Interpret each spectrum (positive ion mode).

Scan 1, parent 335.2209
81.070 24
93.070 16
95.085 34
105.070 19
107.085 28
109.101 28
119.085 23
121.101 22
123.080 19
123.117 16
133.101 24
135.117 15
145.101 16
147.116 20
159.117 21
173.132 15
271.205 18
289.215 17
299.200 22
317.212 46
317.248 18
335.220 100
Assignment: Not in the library, but it fragments like 6-Oxocativic acid (CC1=CC(=O)C2C(C)(C)CCCC2(C)C1CCC(C)CC(=O)O) offset by +13.9793 = +O -H2. Likely C20H30O4, observed as [M+H]+. The scaffold is a hypothesis. tR 10.2 min.
Fragment ions: 81.070 C6H9+; 93.070 C7H9+; 95.085 C7H11+; 105.070 C8H9+; 107.085 C8H11+; 109.101 C8H13+; 119.085 C9H11+; 123.117 C9H15+; 135.117 C10H15+; 147.116 C11H15+ loss of C9H16O4; 173.132 C13H17+ loss of C7H14O4; 271.205 C19H27O+ loss of CH2O2 + H2O; 289.215 C19H29O2+ loss of CH2O2; 299.200 C20H27O2+ loss of 2 H2O; 317.212 C20H29O3+ loss of H2O; 335.220 C20H31O4+ (precursor)

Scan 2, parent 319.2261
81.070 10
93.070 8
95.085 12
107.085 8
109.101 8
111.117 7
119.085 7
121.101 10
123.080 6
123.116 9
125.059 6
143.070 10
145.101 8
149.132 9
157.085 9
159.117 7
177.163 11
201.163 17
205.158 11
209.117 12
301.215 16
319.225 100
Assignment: The ion is C20H31O3+. tR 10.2 min.
Chance of each structure: CC1=CC(O)C2C(C)(C)CCCC2(C)C12CCC(C)(CC(=O)O)O2 as [M+H-H2O]+: 7%; C=C1C=CC2C(C)(C)CCCC2(C)C12CCC(C)(CC(=O)O)O2 as [M+H]+: 4%; none of these: 89%
Fragment ions: 81.070 C6H9+; 93.070 C7H9+; 95.085 C7H11+; 107.085 C8H11+; 109.101 C8H13+; 111.117 C8H15+; 119.085 C9H11+; 123.116 C9H15+ loss of C11H16O3; 125.059 C7H9O2+ loss of C13H22O; 143.070 C7H11O3+ loss of C13H20; 149.132 C11H17+ loss of C9H14O3; 157.085 C8H13O3+ loss of C12H18; 177.163 C13H21+ loss of C7H10O3; 201.163 C15H21+ loss of C5H10O3; 205.158 C14H21O+ loss of C6H10O2; 209.117 C12H17O3+ loss of C8H14; 301.215 C20H29O2+ loss of H2O; 319.225 C20H31O3+ (precursor)

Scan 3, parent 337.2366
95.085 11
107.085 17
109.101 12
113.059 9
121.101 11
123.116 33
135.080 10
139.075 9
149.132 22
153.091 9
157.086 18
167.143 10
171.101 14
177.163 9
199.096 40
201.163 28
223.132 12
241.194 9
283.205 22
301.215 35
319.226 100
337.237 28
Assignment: The ion is C20H33O4+. tR 10.3 min.
Fragment ions: 95.085 C7H11+; 107.085 C8H11+; 109.101 C8H13+; 113.059 C6H9O2+; 123.116 C9H15+; 139.075 C8H11O2+ loss of C12H22O2; 149.132 C11H17+ loss of C9H16O4; 153.091 C9H13O2+ loss of C11H20O2; 157.086 C8H13O3+ loss of C12H20O; 167.143 C11H19O+ loss of C9H14O3; 171.101 C9H15O3+ loss of C11H18O; 177.163 C13H21+ loss of C7H12O4; 199.096 C10H15O4+ loss of C10H18; 201.163 C15H21+ loss of C5H12O4; 223.132 C13H19O3+ loss of C7H14O; 241.194 C18H25+ loss of C2H8O4; 283.205 C20H27O+ loss of 3 H2O; 301.215 C20H29O2+ loss of 2 H2O; 319.226 C20H31O3+ loss of H2O; 337.237 C20H33O4+ (precursor)

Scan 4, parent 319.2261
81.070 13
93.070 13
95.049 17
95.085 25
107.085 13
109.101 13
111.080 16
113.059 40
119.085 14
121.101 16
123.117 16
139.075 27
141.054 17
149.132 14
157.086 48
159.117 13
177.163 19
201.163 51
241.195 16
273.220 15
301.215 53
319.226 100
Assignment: The ion is C20H31O3+. tR 10.3 min.
Fragment ions: 81.070 C6H9+; 93.070 C7H9+; 95.049 C6H7O+; 95.085 C7H11+; 107.085 C8H11+; 109.101 C8H13+; 111.080 C7H11O+; 113.059 C6H9O2+; 119.085 C9H11+; 123.117 C9H15+ loss of C11H16O3; 139.075 C8H11O2+ loss of C12H20O; 141.054 C7H9O3+ loss of C13H22; 149.132 C11H17+ loss of C9H14O3; 157.086 C8H13O3+ loss of C12H18; 177.163 C13H21+ loss of C7H10O3; 201.163 C15H21+ loss of C5H10O3; 241.195 C18H25+ loss of C2H6O3; 273.220 C19H29O+ loss of CH2O2; 301.215 C20H29O2+ loss of H2O; 319.226 C20H31O3+ (precursor)

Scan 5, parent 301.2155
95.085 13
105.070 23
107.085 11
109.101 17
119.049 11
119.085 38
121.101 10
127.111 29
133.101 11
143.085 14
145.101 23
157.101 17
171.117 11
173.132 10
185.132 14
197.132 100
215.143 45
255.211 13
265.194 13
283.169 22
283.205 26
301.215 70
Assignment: Ion formula probably C20H29O2+. tR 10.4 min.
Fragment ions: 95.085 C7H11+; 105.070 C8H9+ loss of C12H20O2; 107.085 C8H11+ loss of C12H18O2; 109.101 C8H13+ loss of C12H16O2; 119.049 C8H7O+ loss of C12H22O; 119.085 C9H11+ loss of C11H18O2; 127.111 C8H15O+ loss of C12H14O; 143.085 C11H11+ loss of C9H18O2; 157.101 C12H13+ loss of C8H16O2; 171.117 C13H15+ loss of C7H14O2; 173.132 C13H17+ loss of C7H12O2; 185.132 C14H17+ loss of C6H12O2; 197.132 C15H17+ loss of C5H12O2; 215.143 C15H19O+ loss of C5H10O; 255.211 C19H27+ loss of CH2O2; 265.194 C20H25+ loss of 2 H2O; 283.205 C20H27O+ loss of H2O; 301.215 C20H29O2+ (precursor)

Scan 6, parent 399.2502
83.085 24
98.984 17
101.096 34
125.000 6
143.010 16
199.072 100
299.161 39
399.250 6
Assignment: Putatively Tri(butoxyethyl)phosphate (C18H39O7P, [M+H]+): CCCCOCCOP(=O)(OCCOCCCC)OCCOCCCC. tR 10.4 min.
Fragment ions: 83.085 C6H11+; 98.984 H4O4P+; 101.096 C6H13O+ (piece *CCOCCCC); 125.000 C2H6O4P+; 143.010 C2H8O5P+; 199.072 C6H16O5P+; 299.161 C12H28O6P+ (piece *OP(=O)(OCCOCCCC)OCCOCCCC); 399.250 C18H40O7P+ (precursor)

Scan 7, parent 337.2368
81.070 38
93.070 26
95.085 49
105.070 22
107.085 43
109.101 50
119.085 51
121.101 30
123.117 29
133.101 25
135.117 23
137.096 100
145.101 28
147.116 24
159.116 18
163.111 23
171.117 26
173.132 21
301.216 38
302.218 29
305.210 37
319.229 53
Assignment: C20H33O4+; most likely C20H32O4 as [M+H]+. No structure assigned. tR 10.5 min.
Chance of each structure for C20H32O4 [M+H]+: CC1(C(=O)O)CCCC2(C)C3CCC4CC3(CCC12)CC4(O)CO: 6%; C=C1CCC2C(C)(C(=O)O)CCCC2(C)C1CCC(=CCO)CO: 4%; none of these: 90%
Fragment ions: 81.070 C6H9+; 93.070 C7H9+; 95.085 C7H11+; 105.070 C8H9+; 107.085 C8H11+; 109.101 C8H13+; 119.085 C9H11+; 123.117 C9H15+; 135.117 C10H15+; 137.096 C9H13O+; 147.116 C11H15+ loss of C9H18O4; 163.111 C11H15O+ loss of C9H18O3; 171.117 C13H15+ loss of C7H18O4; 173.132 C13H17+ loss of C7H16O4; 301.216 C20H29O2+ loss of 2 H2O; 305.210 C19H29O3+ loss of CH4O

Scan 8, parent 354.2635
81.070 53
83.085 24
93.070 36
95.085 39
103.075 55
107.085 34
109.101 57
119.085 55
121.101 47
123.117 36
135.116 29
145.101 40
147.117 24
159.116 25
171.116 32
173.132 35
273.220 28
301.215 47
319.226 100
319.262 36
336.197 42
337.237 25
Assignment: C20H36NO4+; most likely C20H32O4 as [M+NH4]+. No structure assigned. tR 10.5 min.
Fragment ions: 81.070 C6H9+; 83.085 C6H11+; 93.070 C7H9+; 95.085 C7H11+; 103.075 C5H11O2+; 107.085 C8H11+; 109.101 C8H13+; 119.085 C9H11+; 123.117 C9H15+; 135.116 C10H15+; 147.117 C11H15+; 171.116 C13H15+ loss of C7H21NO4; 173.132 C13H17+ loss of C7H19NO4; 273.220 C19H29O+ loss of CH7NO3; 301.215 C20H29O2+ loss of 2 H2O + NH3; 319.226 C20H31O3+ loss of H2O + NH3; 337.237 C20H33O4+ loss of NH3

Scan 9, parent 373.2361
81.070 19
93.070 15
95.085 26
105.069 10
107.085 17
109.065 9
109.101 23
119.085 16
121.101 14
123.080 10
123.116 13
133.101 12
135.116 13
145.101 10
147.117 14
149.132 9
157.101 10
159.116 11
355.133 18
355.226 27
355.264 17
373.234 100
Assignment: Unassigned. tR 10.5 min.

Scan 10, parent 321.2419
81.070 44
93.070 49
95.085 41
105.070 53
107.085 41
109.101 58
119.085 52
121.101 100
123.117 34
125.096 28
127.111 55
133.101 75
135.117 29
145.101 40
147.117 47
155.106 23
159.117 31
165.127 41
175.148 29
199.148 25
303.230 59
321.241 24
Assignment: The ion is C20H33O3+. tR 10.5 min.
Fragment ions: 81.070 C6H9+; 93.070 C7H9+; 95.085 C7H11+; 105.070 C8H9+; 107.085 C8H11+; 109.101 C8H13+; 119.085 C9H11+; 123.117 C9H15+ loss of C11H18O3; 125.096 C8H13O+ loss of C12H20O2; 127.111 C8H15O+ loss of C12H18O2; 135.117 C10H15+ loss of C10H18O3; 147.117 C11H15+ loss of C9H18O3; 155.106 C9H15O2+ loss of C11H18O; 165.127 C11H17O+ loss of C9H16O2; 175.148 C13H19+ loss of C7H14O3; 303.230 C20H31O2+ loss of H2O; 321.241 C20H33O3+ (precursor)

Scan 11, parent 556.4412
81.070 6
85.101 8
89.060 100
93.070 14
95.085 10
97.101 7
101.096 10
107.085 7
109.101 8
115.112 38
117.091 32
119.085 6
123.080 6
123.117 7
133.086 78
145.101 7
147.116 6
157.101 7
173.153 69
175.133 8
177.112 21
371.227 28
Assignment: C28H62NO9+; most likely C28H58O9 as [M+NH4]+. No structure assigned. tR 10.6 min.
Fragment ions: 81.070 C6H9+; 85.101 C6H13+; 89.060 C4H9O2+; 93.070 C7H9+; 95.085 C7H11+; 97.101 C7H13+; 101.096 C6H13O+; 107.085 C8H11+; 109.101 C8H13+; 115.112 C7H15O+; 117.091 C6H13O2+; 119.085 C9H11+; 123.117 C9H15+; 147.116 C11H15+; 157.101 C12H13+; 173.153 C10H21O2+; 175.133 C9H19O3+; 177.112 C8H17O4+; 371.227 C16H35O9+ loss of C12H27N

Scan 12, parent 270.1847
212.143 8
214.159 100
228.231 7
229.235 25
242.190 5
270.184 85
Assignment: C18H24NO+; most likely C18H23NO as [M+H]+. No structure assigned. Likely class: Indoles and derivatives. tR 10.7 min.
Fragment ions: 212.143 C15H18N+ loss of C3H6O; 214.159 C15H20N+ loss of C3H4O; 242.190 C17H24N+ loss of CO; 270.184 C18H24NO+ (precursor)

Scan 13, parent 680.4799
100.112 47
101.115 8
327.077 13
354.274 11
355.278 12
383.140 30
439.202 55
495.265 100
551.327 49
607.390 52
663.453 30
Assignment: The ion is C42H67NO4P+. tR 10.8 min.
Fragment ions: 327.077 C18H16O4P+; 383.140 C22H24O4P+; 439.202 C26H32O4P+; 495.265 C30H40O4P+ loss of C12H27N; 551.327 C34H48O4P+ loss of C8H19N; 607.390 C38H56O4P+ loss of C4H11N; 663.453 C42H64O4P+ loss of NH3

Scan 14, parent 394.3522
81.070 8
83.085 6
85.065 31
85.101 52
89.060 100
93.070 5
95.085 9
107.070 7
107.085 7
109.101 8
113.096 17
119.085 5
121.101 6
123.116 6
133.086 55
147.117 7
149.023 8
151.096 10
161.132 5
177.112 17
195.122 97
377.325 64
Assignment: C21H48NO5+; most likely C21H44O5 as [M+NH4]+. No structure assigned. tR 10.9 min.
Chance of each structure for C21H44O5 [M+NH4]+: 2-[2-[2-(2-tridecoxyethoxy)ethoxy]ethoxy]ethanol, CCCCCCCCCCCCCOCCOCCOCCOCCO: 39%; 2-[2-[2-[2-(11-methyldodecoxy)ethoxy]ethoxy]ethoxy]ethanol, CC(C)CCCCCCCCCCOCCOCCOCCOCCO: 11%; CCCCCCCCCC(C)CCOCCOCCOCCOCCO (in silico): 3%; none of these: 47%
Fragment ions: 81.070 C6H9+; 83.085 C6H11+; 85.065 C5H9O+; 85.101 C6H13+; 93.070 C7H9+; 95.085 C7H11+; 107.070 C4H11O3+; 107.085 C8H11+; 109.101 C8H13+; 113.096 C7H13O+; 119.085 C9H11+; 123.116 C9H15+; 147.117 C11H15+; 151.096 C6H15O4+; 161.132 C12H17+; 195.122 C8H19O5+ loss of C13H29N; 377.325 C21H45O5+ loss of NH3

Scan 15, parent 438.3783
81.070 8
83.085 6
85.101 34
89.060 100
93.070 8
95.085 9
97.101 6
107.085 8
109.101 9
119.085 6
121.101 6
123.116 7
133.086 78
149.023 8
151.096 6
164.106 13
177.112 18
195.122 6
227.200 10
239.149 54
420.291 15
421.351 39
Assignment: C23H52NO6+; most likely C23H48O6 as [M+NH4]+. No structure assigned. tR 10.9 min.
Chance of each structure for C23H48O6 [M+NH4]+: 2-[2-[2-[2-(2-tridecoxyethoxy)ethoxy]ethoxy]ethoxy]ethanol, CCCCCCCCCCCCCOCCOCCOCCOCCOCCO: 30%; none of these: 70%
Fragment ions: 81.070 C6H9+; 83.085 C6H11+; 85.101 C6H13+; 93.070 C7H9+; 95.085 C7H11+; 97.101 C7H13+; 107.085 C8H11+; 109.101 C8H13+; 119.085 C9H11+; 123.116 C9H15+; 151.096 C6H15O4+; 164.106 C10H14NO+; 195.122 C8H19O5+; 227.200 C14H27O2+; 239.149 C10H23O6+ loss of C13H29N; 421.351 C23H49O6+ loss of NH3

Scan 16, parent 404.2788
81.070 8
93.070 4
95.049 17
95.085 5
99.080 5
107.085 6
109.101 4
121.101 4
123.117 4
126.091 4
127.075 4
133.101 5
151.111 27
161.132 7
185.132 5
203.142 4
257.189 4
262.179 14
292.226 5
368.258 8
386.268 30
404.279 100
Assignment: The ion is C24H38NO4+. tR 10.9 min.
Fragment ions: 81.070 C6H9+; 93.070 C7H9+; 95.049 C6H7O+; 95.085 C7H11+; 99.080 C6H11O+; 107.085 C8H11+; 109.101 C8H13+; 123.117 C9H15+; 126.091 C7H12NO+; 127.075 C7H11O2+; 151.111 C10H15O+; 161.132 C12H17+; 185.132 C14H17+; 203.142 C14H19O+; 257.189 C18H25O+ loss of C6H13NO3; 262.179 C16H24NO2+ loss of C8H14O2; 292.226 C18H30NO2+ loss of C6H8O2; 368.258 C24H34NO2+ loss of 2 H2O; 386.268 C24H36NO3+ loss of H2O; 404.279 C24H38NO4+ (precursor)

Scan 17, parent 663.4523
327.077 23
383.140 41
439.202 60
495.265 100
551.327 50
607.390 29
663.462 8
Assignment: Level 2: Tris(2,4-di-tert-butylphenyl)phosphate | C42H63O4P | [M+H]+ | CC(C)(C)c1ccc(OP(=O)(Oc2ccc(C(C)(C)C)cc2C(C)(C)C)Oc2ccc(C(C)(C)C)cc2C(C)(C)C)c(C(C)(C)C)c1. tR 10.9 min.
Fragment ions: 383.140 C22H24O4P+; 439.202 C26H32O4P+; 495.265 C30H40O4P+ loss of C12H24; 551.327 C34H48O4P+ loss of C8H16; 607.390 C38H56O4P+ loss of C4H8

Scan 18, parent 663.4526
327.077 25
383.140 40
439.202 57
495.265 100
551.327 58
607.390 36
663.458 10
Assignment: [M+H]+ of Tris(2,4-di-tert-butylphenyl)phosphate (C42H63O4P); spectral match. CC(C)(C)c1ccc(OP(=O)(Oc2ccc(C(C)(C)C)cc2C(C)(C)C)Oc2ccc(C(C)(C)C)cc2C(C)(C)C)c(C(C)(C)C)c1 A positional isomer or stereoisomer could give the same spectrum. tR 11.0 min.
Fragment ions: 383.140 C22H24O4P+; 439.202 C26H32O4P+; 495.265 C30H40O4P+ loss of C12H24; 551.327 C34H48O4P+ loss of C8H16; 607.390 C38H56O4P+ loss of C4H8; 663.458 C42H64O4P+ (precursor)

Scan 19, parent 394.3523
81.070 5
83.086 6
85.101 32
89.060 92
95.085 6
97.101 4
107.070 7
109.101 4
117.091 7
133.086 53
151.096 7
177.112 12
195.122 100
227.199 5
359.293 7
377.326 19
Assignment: C21H48NO5+; most likely C21H44O5 as [M+NH4]+. No structure assigned. tR 11.1 min.
Chance of each structure for C21H44O5 [M+NH4]+: 2-[2-[2-(2-tridecoxyethoxy)ethoxy]ethoxy]ethanol, CCCCCCCCCCCCCOCCOCCOCCOCCO: 13%; 2-[2-[2-(2-tridecan-7-yloxyethoxy)ethoxy]ethoxy]ethanol, CCCCCCC(CCCCCC)OCCOCCOCCOCCO: 6%; CCCCCCCCCCCC(C)OCCOCCOCCOCCO (in silico): 4%; none of these: 77%
Fragment ions: 81.070 C6H9+; 83.086 C6H11+; 85.101 C6H13+; 95.085 C7H11+; 97.101 C7H13+; 107.070 C4H11O3+; 109.101 C8H13+; 117.091 C6H13O2+; 151.096 C6H15O4+; 195.122 C8H19O5+ loss of C13H29N; 377.326 C21H45O5+ loss of NH3

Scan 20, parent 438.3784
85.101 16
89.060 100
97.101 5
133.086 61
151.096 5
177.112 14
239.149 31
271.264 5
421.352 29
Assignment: C23H52NO6+; most likely C23H48O6 as [M+NH4]+. No structure assigned. tR 11.1 min.
Chance of each structure for C23H48O6 [M+NH4]+: 2-[2-[2-[2-(2-tridecoxyethoxy)ethoxy]ethoxy]ethoxy]ethanol, CCCCCCCCCCCCCOCCOCCOCCOCCOCCO: 30%; none of these: 70%
Fragment ions: 85.101 C6H13+; 97.101 C7H13+; 151.096 C6H15O4+; 239.149 C10H23O6+ loss of C13H29N; 421.352 C23H49O6+ loss of NH3
